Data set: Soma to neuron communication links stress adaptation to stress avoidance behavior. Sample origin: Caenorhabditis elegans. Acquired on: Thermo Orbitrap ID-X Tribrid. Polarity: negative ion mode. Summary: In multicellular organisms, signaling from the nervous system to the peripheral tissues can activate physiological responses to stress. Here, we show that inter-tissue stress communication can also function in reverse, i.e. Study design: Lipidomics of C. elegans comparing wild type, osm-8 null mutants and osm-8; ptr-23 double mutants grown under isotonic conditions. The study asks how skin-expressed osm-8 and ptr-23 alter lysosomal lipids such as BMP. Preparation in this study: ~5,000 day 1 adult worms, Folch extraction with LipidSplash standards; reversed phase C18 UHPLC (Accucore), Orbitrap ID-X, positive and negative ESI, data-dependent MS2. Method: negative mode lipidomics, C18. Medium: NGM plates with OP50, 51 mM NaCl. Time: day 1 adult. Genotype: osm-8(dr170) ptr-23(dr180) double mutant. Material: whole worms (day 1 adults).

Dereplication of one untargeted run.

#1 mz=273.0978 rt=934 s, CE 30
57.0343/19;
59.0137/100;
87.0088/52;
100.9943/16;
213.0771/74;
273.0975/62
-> Composition C12H17O7-; not identified further.
Fragment ions: 273.0975 = C12H17O7- precursor; 213.0771 = C10H13O5- (loss of C2H4O2); 87.0088 = C3H3O3-; 59.0137 = C2H3O2-; 57.0343 = C3H5O-

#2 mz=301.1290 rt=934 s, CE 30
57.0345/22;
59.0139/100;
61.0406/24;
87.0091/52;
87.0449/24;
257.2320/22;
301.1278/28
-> Composition C14H21O7-; not identified further.
Fragment ions: 301.1278 = C14H21O7- precursor; 87.0449 = C4H7O2-; 87.0091 = C3H3O3-; 59.0139 = C2H3O2-; 57.0345 = C3H5O-

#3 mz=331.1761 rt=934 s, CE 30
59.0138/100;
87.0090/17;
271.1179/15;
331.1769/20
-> Composition C16H27O7-; not identified further.
Fragment ions: 331.1769 = C16H27O7- precursor; 271.1179 = C13H19O6- (loss of C3H8O); 87.0090 = C3H3O3-; 59.0138 = C2H3O2-
